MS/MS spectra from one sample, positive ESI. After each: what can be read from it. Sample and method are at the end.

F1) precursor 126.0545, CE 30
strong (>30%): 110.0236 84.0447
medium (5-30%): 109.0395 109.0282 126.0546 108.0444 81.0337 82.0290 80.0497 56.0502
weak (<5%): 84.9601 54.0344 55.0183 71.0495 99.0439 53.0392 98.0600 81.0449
Composition C6H8NO2+; not identified further. RT = 5.4 min.
Annotated peaks: 126.0546 = C6H8NO2+ (precursor); 110.0236 = C5H4NO2+ loss of CH4; 109.0282 = C6H5O2+ loss of NH3; 108.0444 = C6H6NO+ loss of H2O; 84.0447 = C4H6NO+ loss of C2H2O; 82.0290 = C4H4NO+ loss of C2H4O; 81.0337 = C5H5O+ loss of CH3NO; 80.0497 = C5H6N+ loss of CH2O2; 56.0502 = C3H6N+ loss of C3H2O2

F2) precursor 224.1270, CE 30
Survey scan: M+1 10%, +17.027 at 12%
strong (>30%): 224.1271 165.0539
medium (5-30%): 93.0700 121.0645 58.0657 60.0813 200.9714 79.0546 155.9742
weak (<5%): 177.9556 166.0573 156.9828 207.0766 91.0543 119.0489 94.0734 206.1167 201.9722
Composition C12H18NO3+; not identified further. RT = 5.4 min.
Annotated peaks: 224.1271 = C12H18NO3+ (precursor); 165.0539 = C9H9O3+ loss of C3H9N; 121.0645 = C8H9O+ loss of C4H9NO2; 93.0700 = C7H9+ loss of C5H9NO3; 91.0543 = C7H7+ loss of C5H11NO3; 79.0546 = C6H7+ loss of C6H11NO3; 60.0813 = C3H10N+ loss of C9H8O3; 58.0657 = C3H8N+ loss of C9H10O3

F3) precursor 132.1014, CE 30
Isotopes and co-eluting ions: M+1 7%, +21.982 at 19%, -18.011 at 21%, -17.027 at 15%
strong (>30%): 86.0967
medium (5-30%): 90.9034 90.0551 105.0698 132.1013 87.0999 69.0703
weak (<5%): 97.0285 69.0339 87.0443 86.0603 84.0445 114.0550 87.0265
Ion C6H14NO2+, likely [M+H]+ of C6H13NO2; structure open. RT = 5.4 min.
Possible structures for C6H13NO2 [M+H]+ (probability): Leucine, CC(C)CC(N)C(=O)O, p=0.40; Isoleucine, CCC(C)C(N)C(=O)O, p=0.06; none of these, p=0.54
Annotated peaks: 132.1013 = C6H14NO2+ (precursor); 90.0551 = C3H8NO2+ loss of C3H6; 86.0967 = C5H12N+ loss of CH2O2; 69.0703 = C5H9+ loss of CH5NO2

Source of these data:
Sample origin: Homo sapiens
Sample: treatment: nicotinamide 10 mM for 6 h, then pyruvate deprivation; material: colorectal cancer cells; method: positive mode, HSS T3 reversed phase; strain: RKO; time: 72 h pyruvate deprivation; genotype: SIRT3 knockdown (shSIRT3)
Data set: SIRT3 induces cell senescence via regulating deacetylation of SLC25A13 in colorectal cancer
